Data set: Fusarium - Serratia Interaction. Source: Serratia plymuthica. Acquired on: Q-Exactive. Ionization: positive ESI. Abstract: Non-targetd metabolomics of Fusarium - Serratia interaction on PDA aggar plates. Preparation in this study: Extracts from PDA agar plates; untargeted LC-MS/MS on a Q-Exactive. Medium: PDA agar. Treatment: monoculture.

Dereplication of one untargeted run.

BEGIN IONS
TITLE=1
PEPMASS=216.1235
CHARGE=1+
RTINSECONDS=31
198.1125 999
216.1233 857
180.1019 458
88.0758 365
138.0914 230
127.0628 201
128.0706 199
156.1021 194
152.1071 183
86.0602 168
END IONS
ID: The ion is C10H18NO4+. (p = 1.00).
Annotated peaks: 86.0602 = C4H8NO+; 88.0758 = C4H10NO+; 128.0706 = C6H10NO2+ (C4H8O2 lost); 138.0914 = C8H12NO+ (C2H6O3 lost); 152.1071 = C9H14NO+ (CH2O2 + H2O lost); 156.1021 = C8H14NO2+ (C2H4O2 lost); 180.1019 = C10H14NO2+ (2 H2O lost); 198.1125 = C10H16NO3+ (H2O lost); 216.1233 = C10H18NO4+ precursor

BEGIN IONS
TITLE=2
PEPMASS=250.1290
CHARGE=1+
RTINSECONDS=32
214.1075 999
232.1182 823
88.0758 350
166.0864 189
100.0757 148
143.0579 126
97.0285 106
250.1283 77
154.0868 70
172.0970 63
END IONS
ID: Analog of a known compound (CC(O)CNC(C=O)C(O)C(O)C(O)CO); mass difference +12.0000, +C. Likely C10H19NO6, observed as [M+H]+. The link is tentative.
Annotated peaks: 88.0758 = C4H10NO+; 97.0285 = C5H5O2+; 100.0757 = C5H10NO+; 154.0868 = C8H12NO2+ (C2H8O4 lost); 166.0864 = C9H12NO2+ (CH8O4 lost); 172.0970 = C8H14NO3+ (C2H6O3 lost); 214.1075 = C10H16NO4+ (2 H2O lost); 232.1182 = C10H18NO5+ (H2O lost); 250.1283 = C10H20NO6+ precursor

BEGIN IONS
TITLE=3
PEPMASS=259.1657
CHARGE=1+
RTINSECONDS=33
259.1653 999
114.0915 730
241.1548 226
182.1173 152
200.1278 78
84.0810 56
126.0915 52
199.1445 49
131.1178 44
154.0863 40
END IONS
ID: C12H23N2O4+; most likely C12H22N2O4 as [M+H]+. No structure assigned. (p = 0.97).
Ranked candidates for C12H22N2O4 [M+H]+: 20% CC(=O)NCCCCNC(=O)CCCCC(=O)O (in silico); 80% none of these
Annotated peaks: 84.0810 = C5H10N+; 114.0915 = C6H12NO+; 126.0915 = C7H12NO+; 131.1178 = C6H15N2O+; 154.0863 = C8H12NO2+; 182.1173 = C10H16NO2+ (C2H7NO2 lost); 199.1445 = C10H19N2O2+ (C2H4O2 lost); 200.1278 = C10H18NO3+ (C2H5NO lost); 241.1548 = C12H21N2O3+ (H2O lost); 259.1653 = C12H23N2O4+ precursor

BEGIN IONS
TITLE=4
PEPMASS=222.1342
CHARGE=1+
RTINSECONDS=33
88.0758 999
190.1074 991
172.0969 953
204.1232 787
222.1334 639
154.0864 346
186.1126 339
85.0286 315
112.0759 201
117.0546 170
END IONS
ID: C9H20NO5+; most likely C9H19NO5 as [M+H]+. No structure assigned. (p = 0.99).
Ranked candidates for C9H19NO5 [M+H]+: 7% 2-(hydroxymethyl)-1-(2-methoxyethyl)piperidine-3,4,5-triol, COCCN1CC(O)C(O)C(O)C1CO; 5% COCCNCC1OC(CO)C(O)C1O (in silico); 88% none of these
Annotated peaks: 85.0286 = C4H5O2+; 88.0758 = C4H10NO+; 112.0759 = C6H10NO+; 117.0546 = C5H9O3+; 154.0864 = C8H12NO2+ (CH8O3 lost); 172.0969 = C8H14NO3+ (CH6O2 lost); 186.1126 = C9H16NO3+ (2 H2O lost); 190.1074 = C8H16NO4+ (CH4O lost); 204.1232 = C9H18NO4+ (H2O lost); 222.1334 = C9H20NO5+ precursor

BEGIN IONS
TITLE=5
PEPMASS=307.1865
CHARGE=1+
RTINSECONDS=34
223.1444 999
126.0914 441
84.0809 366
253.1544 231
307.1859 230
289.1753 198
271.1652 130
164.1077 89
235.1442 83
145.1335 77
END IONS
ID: C13H27N2O6+; most likely C13H26N2O6 as [M+H]+. No structure assigned. Class: Organooxygen compounds. (p = 1.00).
Ranked candidates for C13H26N2O6 [M+H]+: 18% CC(=O)NCCCCCNCC(=O)C(O)C(O)C(O)CO (in silico); 3% CC(=O)NCCCCCNCC1(O)OC(CO)C(O)C1O (in silico); 79% none of these
Annotated peaks: 84.0809 = C5H10N+; 126.0914 = C7H12NO+; 145.1335 = C7H17N2O+; 164.1077 = C10H14NO+; 223.1444 = C12H19N2O2+ (CH8O4 lost); 235.1442 = C13H19N2O2+ (H8O4 lost); 253.1544 = C13H21N2O3+ (3 H2O lost); 271.1652 = C13H23N2O4+ (2 H2O lost); 289.1753 = C13H25N2O5+ (H2O lost); 307.1859 = C13H27N2O6+ precursor

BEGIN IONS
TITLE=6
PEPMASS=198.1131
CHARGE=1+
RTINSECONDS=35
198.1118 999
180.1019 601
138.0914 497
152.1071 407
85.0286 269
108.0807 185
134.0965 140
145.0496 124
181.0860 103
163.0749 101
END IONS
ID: Level 4: C10H16NO3+. Co-elutes with 1, which gives this ion as a fragment: possibly formed in the source.
Annotated peaks: 85.0286 = C4H5O2+; 108.0807 = C7H10N+ (C3H6O3 lost); 134.0965 = C9H12N+ (CH2O2 + H2O lost); 138.0914 = C8H12NO+ (C2H4O2 lost); 152.1071 = C9H14NO+ (CH2O2 lost); 163.0749 = C10H11O2+ (H2O + NH3 lost); 180.1019 = C10H14NO2+ (H2O lost); 181.0860 = C10H13O3+ (NH3 lost); 198.1118 = C10H16NO3+ precursor

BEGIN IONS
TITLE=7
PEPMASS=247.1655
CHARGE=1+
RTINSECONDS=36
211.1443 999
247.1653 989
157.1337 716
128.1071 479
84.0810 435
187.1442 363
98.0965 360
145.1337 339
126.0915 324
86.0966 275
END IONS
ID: C11H23N2O4+; most likely C11H22N2O4 as [M+H]+. No structure assigned. (p = 0.98).
Annotated peaks: 84.0810 = C5H10N+; 86.0966 = C5H12N+; 98.0965 = C6H12N+; 126.0915 = C7H12NO+; 128.1071 = C7H14NO+; 145.1337 = C7H17N2O+; 157.1337 = C8H17N2O+ (C3H6O3 lost); 187.1442 = C9H19N2O2+ (C2H4O2 lost); 211.1443 = C11H19N2O2+ (2 H2O lost); 247.1653 = C11H23N2O4+ precursor

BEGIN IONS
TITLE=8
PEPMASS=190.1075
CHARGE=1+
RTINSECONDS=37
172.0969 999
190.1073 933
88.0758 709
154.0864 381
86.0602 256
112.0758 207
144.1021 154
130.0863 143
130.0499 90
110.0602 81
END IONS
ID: The ion is C8H16NO4+. (p = 0.99).
Annotated peaks: 86.0602 = C4H8NO+; 88.0758 = C4H10NO+; 110.0602 = C6H8NO+ (C2H8O3 lost); 112.0758 = C6H10NO+ (C2H6O3 lost); 130.0499 = C5H8NO3+ (C3H8O lost); 130.0863 = C6H12NO2+ (C2H4O2 lost); 144.1021 = C7H14NO2+ (CH2O2 lost); 154.0864 = C8H12NO2+ (2 H2O lost); 172.0969 = C8H14NO3+ (H2O lost); 190.1073 = C8H16NO4+ precursor

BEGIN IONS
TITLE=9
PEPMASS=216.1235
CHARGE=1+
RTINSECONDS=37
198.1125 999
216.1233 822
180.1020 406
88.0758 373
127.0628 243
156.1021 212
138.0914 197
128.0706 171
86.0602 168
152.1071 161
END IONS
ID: The ion is C10H18NO4+. (p = 1.00).
Annotated peaks: 86.0602 = C4H8NO+; 88.0758 = C4H10NO+; 128.0706 = C6H10NO2+ (C4H8O2 lost); 138.0914 = C8H12NO+ (C2H6O3 lost); 152.1071 = C9H14NO+ (CH2O2 + H2O lost); 156.1021 = C8H14NO2+ (C2H4O2 lost); 180.1020 = C10H14NO2+ (2 H2O lost); 198.1125 = C10H16NO3+ (H2O lost); 216.1233 = C10H18NO4+ precursor

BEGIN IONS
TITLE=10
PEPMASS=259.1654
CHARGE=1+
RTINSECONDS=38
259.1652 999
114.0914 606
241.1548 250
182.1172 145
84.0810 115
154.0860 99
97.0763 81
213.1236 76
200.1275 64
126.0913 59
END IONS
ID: C12H23N2O4+; most likely C12H22N2O4 as [M+H]+. No structure assigned. (p = 0.95).
Ranked candidates for C12H22N2O4 [M+H]+: 15% CC(=O)NCCCCNC(=O)CCCCC(=O)O (in silico); 85% none of these
Annotated peaks: 84.0810 = C5H10N+; 97.0763 = C5H9N2+; 114.0914 = C6H12NO+; 126.0913 = C7H12NO+; 154.0860 = C8H12NO2+; 182.1172 = C10H16NO2+ (C2H7NO2 lost); 200.1275 = C10H18NO3+ (C2H5NO lost); 213.1236 = C10H17N2O3+ (C2H6O lost); 241.1548 = C12H21N2O3+ (H2O lost); 259.1652 = C12H23N2O4+ precursor

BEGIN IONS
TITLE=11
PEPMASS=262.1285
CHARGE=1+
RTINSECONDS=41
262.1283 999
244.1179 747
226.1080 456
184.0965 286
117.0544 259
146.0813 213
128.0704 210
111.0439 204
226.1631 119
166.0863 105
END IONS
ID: C11H20NO6+; most likely C11H19NO6 as [M+H]+. No structure assigned. (p = 0.82).
Ranked candidates for C11H19NO6 [M+H]+: 11% Mycosporine serinol, COC1=C(NC(CO)CO)CC(O)(CO)CC1=O; 89% none of these
Annotated peaks: 111.0439 = C6H7O2+; 117.0544 = C5H9O3+; 128.0704 = C6H10NO2+; 146.0813 = C6H12NO3+; 166.0863 = C9H12NO2+ (C2H8O4 lost); 184.0965 = C9H14NO3+ (C2H6O3 lost); 226.1080 = C11H16NO4+ (2 H2O lost); 244.1179 = C11H18NO5+ (H2O lost); 262.1283 = C11H20NO6+ precursor

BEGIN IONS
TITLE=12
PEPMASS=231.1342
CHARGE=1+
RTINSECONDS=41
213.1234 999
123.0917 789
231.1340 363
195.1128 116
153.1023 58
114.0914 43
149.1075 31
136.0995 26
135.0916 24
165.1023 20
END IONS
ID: C10H19N2O4+; most likely C10H18N2O4 as [M+H]+. No structure assigned. (p = 0.85).
Annotated peaks: 114.0914 = C6H12NO+; 123.0917 = C7H11N2+; 153.1023 = C8H13N2O+ (C2H6O3 lost); 195.1128 = C10H15N2O2+ (2 H2O lost); 213.1234 = C10H17N2O3+ (H2O lost); 231.1340 = C10H19N2O4+ precursor

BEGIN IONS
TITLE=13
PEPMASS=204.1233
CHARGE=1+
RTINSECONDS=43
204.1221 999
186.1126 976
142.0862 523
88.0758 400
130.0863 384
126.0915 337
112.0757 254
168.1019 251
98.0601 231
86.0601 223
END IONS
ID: The ion is C9H18NO4+. (p = 0.99).
Annotated peaks: 86.0601 = C4H8NO+; 88.0758 = C4H10NO+; 98.0601 = C5H8NO+; 112.0757 = C6H10NO+ (C3H8O3 lost); 126.0915 = C7H12NO+ (C2H6O3 lost); 130.0863 = C6H12NO2+ (C3H6O2 lost); 142.0862 = C7H12NO2+ (C2H6O2 lost); 168.1019 = C9H14NO2+ (2 H2O lost); 186.1126 = C9H16NO3+ (H2O lost); 204.1221 = C9H18NO4+ precursor

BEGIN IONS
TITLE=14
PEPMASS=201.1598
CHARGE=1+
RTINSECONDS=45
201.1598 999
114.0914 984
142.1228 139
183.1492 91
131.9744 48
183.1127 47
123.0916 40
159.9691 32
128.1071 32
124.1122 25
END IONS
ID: C10H21N2O2+; most likely C10H20N2O2 as [M+H]+. No structure assigned. (p = 0.94).
Annotated peaks: 114.0914 = C6H12NO+ (C4H9NO lost); 123.0916 = C7H11N2+ (C3H10O2 lost); 142.1228 = C8H16NO+ (C2H5NO lost); 183.1492 = C10H19N2O+ (H2O lost); 201.1598 = C10H21N2O2+ precursor

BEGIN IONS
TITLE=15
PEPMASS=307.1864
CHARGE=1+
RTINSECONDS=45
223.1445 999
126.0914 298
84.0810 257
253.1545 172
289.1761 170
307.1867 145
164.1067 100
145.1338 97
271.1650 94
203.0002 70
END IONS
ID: C13H27N2O6+; most likely C13H26N2O6 as [M+H]+. No structure assigned. Class: Organooxygen compounds. (p = 0.99).
Ranked candidates for C13H26N2O6 [M+H]+: 18% CC(=O)NCCCCCNCC(=O)C(O)C(O)C(O)CO (in silico); 3% CC(=O)NCCCCCNCC1(O)OC(CO)C(O)C1O (in silico); 79% none of these
Annotated peaks: 84.0810 = C5H10N+; 126.0914 = C7H12NO+; 145.1338 = C7H17N2O+; 164.1067 = C10H14NO+; 223.1445 = C12H19N2O2+ (CH8O4 lost); 253.1545 = C13H21N2O3+ (3 H2O lost); 271.1650 = C13H23N2O4+ (2 H2O lost); 289.1761 = C13H25N2O5+ (H2O lost); 307.1867 = C13H27N2O6+ precursor

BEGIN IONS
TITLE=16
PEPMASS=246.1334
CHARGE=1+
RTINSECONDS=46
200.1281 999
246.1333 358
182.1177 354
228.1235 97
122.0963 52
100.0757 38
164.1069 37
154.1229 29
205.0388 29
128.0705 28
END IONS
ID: C11H20NO5+; most likely C11H19NO5 as [M+H]+. No structure assigned. Class: Carboxylic acids and derivatives. (p = 0.95).
Annotated peaks: 122.0963 = C8H12N+; 182.1177 = C10H16NO2+ (CH2O2 + H2O lost); 200.1281 = C10H18NO3+ (CH2O2 lost); 228.1235 = C11H18NO4+ (H2O lost); 246.1333 = C11H20NO5+ precursor

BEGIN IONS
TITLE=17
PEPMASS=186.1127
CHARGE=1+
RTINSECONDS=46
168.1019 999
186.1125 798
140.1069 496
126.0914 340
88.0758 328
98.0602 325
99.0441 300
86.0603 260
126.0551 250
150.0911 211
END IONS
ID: The ion is C9H16NO3+. (p = 0.99) Possibly an in-source product of 13.
Annotated peaks: 86.0603 = C4H8NO+; 88.0758 = C4H10NO+ (C5H6O2 lost); 98.0602 = C5H8NO+ (C4H8O2 lost); 99.0441 = C5H7O2+ (C4H9NO lost); 126.0551 = C6H8NO2+ (C3H8O lost); 126.0914 = C7H12NO+ (C2H4O2 lost); 140.1069 = C8H14NO+ (CH2O2 lost); 150.0911 = C9H12NO+ (2 H2O lost); 168.1019 = C9H14NO2+ (H2O lost); 186.1125 = C9H16NO3+ precursor

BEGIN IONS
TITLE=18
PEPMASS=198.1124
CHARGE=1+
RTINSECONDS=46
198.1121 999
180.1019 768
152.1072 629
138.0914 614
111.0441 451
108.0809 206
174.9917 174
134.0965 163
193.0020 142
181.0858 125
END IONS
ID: The ion is C10H16NO3+. (p = 0.99).
Annotated peaks: 108.0809 = C7H10N+ (C3H6O3 lost); 111.0441 = C6H7O2+ (C4H9NO lost); 134.0965 = C9H12N+ (CH2O2 + H2O lost); 138.0914 = C8H12NO+ (C2H4O2 lost); 152.1072 = C9H14NO+ (CH2O2 lost); 180.1019 = C10H14NO2+ (H2O lost); 181.0858 = C10H13O3+ (NH3 lost); 198.1121 = C10H16NO3+ precursor

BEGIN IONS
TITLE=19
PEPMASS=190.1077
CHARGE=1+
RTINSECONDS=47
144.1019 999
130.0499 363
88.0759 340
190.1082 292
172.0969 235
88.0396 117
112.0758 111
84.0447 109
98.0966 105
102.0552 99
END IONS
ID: The ion is C8H16NO4+. Class: Carboxylic acids and derivatives. (p = 1.00).
Annotated peaks: 84.0447 = C4H6NO+; 88.0396 = C3H6NO2+; 88.0759 = C4H10NO+; 98.0966 = C6H12N+ (C2H4O4 lost); 102.0552 = C4H8NO2+ (C4H8O2 lost); 112.0758 = C6H10NO+ (C2H6O3 lost); 130.0499 = C5H8NO3+ (C3H8O lost); 144.1019 = C7H14NO2+ (CH2O2 lost); 172.0969 = C8H14NO3+ (H2O lost); 190.1082 = C8H16NO4+ precursor

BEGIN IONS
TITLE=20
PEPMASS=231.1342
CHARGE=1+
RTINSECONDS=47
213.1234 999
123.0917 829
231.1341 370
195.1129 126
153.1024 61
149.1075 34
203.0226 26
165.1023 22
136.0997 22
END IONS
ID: C10H19N2O4+; most likely C10H18N2O4 as [M+H]+. No structure assigned. (p = 0.85).
Annotated peaks: 123.0917 = C7H11N2+; 153.1024 = C8H13N2O+ (C2H6O3 lost); 195.1129 = C10H15N2O2+ (2 H2O lost); 213.1234 = C10H17N2O3+ (H2O lost); 231.1341 = C10H19N2O4+ precursor

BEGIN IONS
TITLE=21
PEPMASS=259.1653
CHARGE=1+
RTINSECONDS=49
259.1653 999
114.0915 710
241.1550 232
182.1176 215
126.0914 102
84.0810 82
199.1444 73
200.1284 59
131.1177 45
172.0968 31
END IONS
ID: C12H23N2O4+; most likely C12H22N2O4 as [M+H]+. No structure assigned. (p = 0.94).
Ranked candidates for C12H22N2O4 [M+H]+: 15% CC(=O)NCCCCNC(=O)CCCCC(=O)O (in silico); 85% none of these
Annotated peaks: 84.0810 = C5H10N+; 114.0915 = C6H12NO+; 126.0914 = C7H12NO+; 131.1177 = C6H15N2O+; 172.0968 = C8H14NO3+ (C4H9NO lost); 182.1176 = C10H16NO2+ (C2H7NO2 lost); 199.1444 = C10H19N2O2+ (C2H4O2 lost); 200.1284 = C10H18NO3+ (C2H5NO lost); 241.1550 = C12H21N2O3+ (H2O lost); 259.1653 = C12H23N2O4+ precursor

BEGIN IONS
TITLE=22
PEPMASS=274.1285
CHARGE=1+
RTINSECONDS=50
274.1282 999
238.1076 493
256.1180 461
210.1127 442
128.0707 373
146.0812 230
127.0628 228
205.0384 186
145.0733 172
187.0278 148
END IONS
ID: C12H20NO6+; most likely C12H19NO6 as [M+H]+. No structure assigned. (p = 0.88).
Annotated peaks: 128.0707 = C6H10NO2+; 146.0812 = C6H12NO3+; 210.1127 = C11H16NO3+ (CH2O2 + H2O lost); 238.1076 = C12H16NO4+ (2 H2O lost); 256.1180 = C12H18NO5+ (H2O lost); 274.1282 = C12H20NO6+ precursor

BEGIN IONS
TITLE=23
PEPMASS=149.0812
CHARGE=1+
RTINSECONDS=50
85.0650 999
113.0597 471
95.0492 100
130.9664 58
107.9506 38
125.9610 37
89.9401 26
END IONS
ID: C6H13O4+; most likely C6H12O4 as [M+H]+. No structure assigned. (p = 1.00).
Ranked candidates for C6H12O4 [M+H]+: 25% Pantoic acid, CC(C)(CO)C(O)C(=O)O; 3% 4,5-dihydroxyhexanoic acid, CC(O)C(O)CCC(=O)O; 72% none of these
Annotated peaks: 85.0650 = C5H9O+ (CH2O2 + H2O lost); 95.0492 = C6H7O+ (3 H2O lost); 113.0597 = C6H9O2+ (2 H2O lost)

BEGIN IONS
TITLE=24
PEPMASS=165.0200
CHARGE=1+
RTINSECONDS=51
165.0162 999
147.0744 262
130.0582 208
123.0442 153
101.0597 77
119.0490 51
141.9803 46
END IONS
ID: No annotation.

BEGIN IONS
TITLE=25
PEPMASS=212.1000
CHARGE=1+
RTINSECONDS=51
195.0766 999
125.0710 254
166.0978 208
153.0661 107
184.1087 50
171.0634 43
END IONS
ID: Unassigned.

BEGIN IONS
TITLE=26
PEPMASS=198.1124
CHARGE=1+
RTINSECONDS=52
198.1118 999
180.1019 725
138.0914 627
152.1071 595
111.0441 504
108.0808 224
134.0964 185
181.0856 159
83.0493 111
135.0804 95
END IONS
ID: The ion is C10H16NO3+. (p = 0.99).
Annotated peaks: 83.0493 = C5H7O+; 108.0808 = C7H10N+ (C3H6O3 lost); 111.0441 = C6H7O2+ (C4H9NO lost); 134.0964 = C9H12N+ (CH2O2 + H2O lost); 135.0804 = C9H11O+ (CH5NO2 lost); 138.0914 = C8H12NO+ (C2H4O2 lost); 152.1071 = C9H14NO+ (CH2O2 lost); 180.1019 = C10H14NO2+ (H2O lost); 181.0856 = C10H13O3+ (NH3 lost); 198.1118 = C10H16NO3+ precursor

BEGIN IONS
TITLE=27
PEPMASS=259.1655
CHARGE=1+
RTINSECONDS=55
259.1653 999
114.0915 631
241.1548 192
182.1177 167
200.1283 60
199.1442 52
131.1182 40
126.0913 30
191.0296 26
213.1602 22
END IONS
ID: C12H23N2O4+; most likely C12H22N2O4 as [M+H]+. No structure assigned. (p = 0.98).
Ranked candidates for C12H22N2O4 [M+H]+: 20% CC(=O)NCCCCNC(=O)CCCCC(=O)O (in silico); 80% none of these
Annotated peaks: 114.0915 = C6H12NO+; 126.0913 = C7H12NO+; 131.1182 = C6H15N2O+; 182.1177 = C10H16NO2+ (C2H7NO2 lost); 199.1442 = C10H19N2O2+ (C2H4O2 lost); 200.1283 = C10H18NO3+ (C2H5NO lost); 241.1548 = C12H21N2O3+ (H2O lost); 259.1653 = C12H23N2O4+ precursor

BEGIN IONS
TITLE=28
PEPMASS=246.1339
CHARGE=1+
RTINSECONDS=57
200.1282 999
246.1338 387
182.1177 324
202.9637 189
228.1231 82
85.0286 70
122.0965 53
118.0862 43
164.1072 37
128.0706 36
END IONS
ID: C11H20NO5+; most likely C11H19NO5 as [M+H]+. No structure assigned. Class: Carboxylic acids and derivatives. (p = 0.96).
Annotated peaks: 85.0286 = C4H5O2+; 118.0862 = C5H12NO2+; 122.0965 = C8H12N+; 182.1177 = C10H16NO2+ (CH2O2 + H2O lost); 200.1282 = C10H18NO3+ (CH2O2 lost); 228.1231 = C11H18NO4+ (H2O lost); 246.1338 = C11H20NO5+ precursor

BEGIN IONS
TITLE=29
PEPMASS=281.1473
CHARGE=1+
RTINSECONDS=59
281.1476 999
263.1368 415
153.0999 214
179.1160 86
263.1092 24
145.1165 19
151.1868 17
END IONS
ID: The ion is C12H22N2NaO4+. (p = 0.99).
Annotated peaks: 153.0999 = C6H14N2NaO+; 179.1160 = C8H16N2NaO+; 263.1368 = C12H20N2NaO3+ (H2O lost); 281.1476 = C12H22N2NaO4+ precursor

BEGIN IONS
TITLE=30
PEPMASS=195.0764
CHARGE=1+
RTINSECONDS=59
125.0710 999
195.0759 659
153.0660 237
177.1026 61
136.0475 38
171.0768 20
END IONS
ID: The ion is C9H11N2O3+. (p = 0.98).
Annotated peaks: 125.0710 = C6H9N2O+ (C3H2O2 lost); 153.0660 = C7H9N2O2+ (C2H2O lost); 195.0759 = C9H11N2O3+ precursor

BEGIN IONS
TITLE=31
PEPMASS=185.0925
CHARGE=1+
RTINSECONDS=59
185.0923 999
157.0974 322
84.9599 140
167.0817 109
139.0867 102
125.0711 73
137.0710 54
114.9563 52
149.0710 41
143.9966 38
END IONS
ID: The ion is C8H13N2O3+. (p = 0.98).
Annotated peaks: 125.0711 = C6H9N2O+ (C2H4O2 lost); 137.0710 = C7H9N2O+ (CH4O2 lost); 139.0867 = C7H11N2O+ (CH2O2 lost); 149.0710 = C8H9N2O+ (2 H2O lost); 157.0974 = C7H13N2O2+ (CO lost); 167.0817 = C8H11N2O2+ (H2O lost); 185.0923 = C8H13N2O3+ precursor

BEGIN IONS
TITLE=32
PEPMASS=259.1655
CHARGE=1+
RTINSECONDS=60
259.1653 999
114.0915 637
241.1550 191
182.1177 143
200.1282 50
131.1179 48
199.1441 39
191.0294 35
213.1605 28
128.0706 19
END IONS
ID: C12H23N2O4+; most likely C12H22N2O4 as [M+H]+. No structure assigned. (p = 0.98).
Ranked candidates for C12H22N2O4 [M+H]+: 20% CC(=O)NCCCCNC(=O)CCCCC(=O)O (in silico); 80% none of these
Annotated peaks: 114.0915 = C6H12NO+; 131.1179 = C6H15N2O+; 182.1177 = C10H16NO2+ (C2H7NO2 lost); 199.1441 = C10H19N2O2+ (C2H4O2 lost); 200.1282 = C10H18NO3+ (C2H5NO lost); 213.1605 = C11H21N2O2+ (CH2O2 lost); 241.1550 = C12H21N2O3+ (H2O lost); 259.1653 = C12H23N2O4+ precursor

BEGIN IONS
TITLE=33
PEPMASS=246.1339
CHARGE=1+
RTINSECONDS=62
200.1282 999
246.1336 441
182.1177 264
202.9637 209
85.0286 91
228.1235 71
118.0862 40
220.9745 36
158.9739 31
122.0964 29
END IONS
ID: C11H20NO5+; most likely C11H19NO5 as [M+H]+. No structure assigned. Class: Carboxylic acids and derivatives. (p = 0.95).
Annotated peaks: 85.0286 = C4H5O2+; 182.1177 = C10H16NO2+ (CH2O2 + H2O lost); 200.1282 = C10H18NO3+ (CH2O2 lost); 228.1235 = C11H18NO4+ (H2O lost); 246.1336 = C11H20NO5+ precursor

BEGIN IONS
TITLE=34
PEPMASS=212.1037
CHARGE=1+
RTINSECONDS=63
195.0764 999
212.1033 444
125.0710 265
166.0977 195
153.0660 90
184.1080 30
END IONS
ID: C9H14N3O3+; most likely C9H13N3O3 as [M+H]+. No structure assigned. Class: Carboxylic acids and derivatives. (p = 0.72).
Annotated peaks: 125.0710 = C6H9N2O+ (C3H5NO2 lost); 153.0660 = C7H9N2O2+ (C2H5NO lost); 166.0977 = C8H12N3O+ (CH2O2 lost); 195.0764 = C9H11N2O3+ (NH3 lost); 212.1033 = C9H14N3O3+ precursor

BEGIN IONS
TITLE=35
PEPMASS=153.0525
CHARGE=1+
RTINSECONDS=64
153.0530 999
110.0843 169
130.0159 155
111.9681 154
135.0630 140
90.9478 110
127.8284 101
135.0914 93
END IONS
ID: Unassigned.

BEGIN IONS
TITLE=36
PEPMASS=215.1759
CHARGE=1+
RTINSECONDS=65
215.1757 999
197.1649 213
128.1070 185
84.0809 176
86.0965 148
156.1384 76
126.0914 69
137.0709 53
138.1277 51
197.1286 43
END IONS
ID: C11H23N2O2+; most likely C11H22N2O2 as [M+H]+. No structure assigned. Class: Carboxylic acids and derivatives. (p = 0.99).
Ranked candidates for C11H22N2O2 [M+H]+: 9% CCCC(=O)NCCCCCNC(C)=O (in silico); 3% CC(=O)NCCCCCNC(C)C(C)=O (in silico); 88% none of these
Annotated peaks: 84.0809 = C5H10N+; 86.0965 = C5H12N+; 126.0914 = C7H12NO+ (C4H11NO lost); 128.1070 = C7H14NO+ (C4H9NO lost); 138.1277 = C9H16N+ (C2H7NO2 lost); 156.1384 = C9H18NO+ (C2H5NO lost); 197.1649 = C11H21N2O+ (H2O lost); 215.1757 = C11H23N2O2+ precursor

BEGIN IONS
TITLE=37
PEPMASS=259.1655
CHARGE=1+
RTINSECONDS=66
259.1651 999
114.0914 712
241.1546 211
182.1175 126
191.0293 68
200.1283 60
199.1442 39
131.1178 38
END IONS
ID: C12H23N2O4+; most likely C12H22N2O4 as [M+H]+. No structure assigned. (p = 0.98).
Ranked candidates for C12H22N2O4 [M+H]+: 20% CC(=O)NCCCCNC(=O)CCCCC(=O)O (in silico); 80% none of these
Annotated peaks: 114.0914 = C6H12NO+; 131.1178 = C6H15N2O+; 182.1175 = C10H16NO2+ (C2H7NO2 lost); 199.1442 = C10H19N2O2+ (C2H4O2 lost); 200.1283 = C10H18NO3+ (C2H5NO lost); 241.1546 = C12H21N2O3+ (H2O lost); 259.1651 = C12H23N2O4+ precursor

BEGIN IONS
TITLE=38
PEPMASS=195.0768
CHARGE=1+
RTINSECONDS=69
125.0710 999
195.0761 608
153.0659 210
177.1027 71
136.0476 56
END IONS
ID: The ion is C9H11N2O3+. (p = 0.98).
Annotated peaks: 125.0710 = C6H9N2O+ (C3H2O2 lost); 153.0659 = C7H9N2O2+ (C2H2O lost); 195.0761 = C9H11N2O3+ precursor
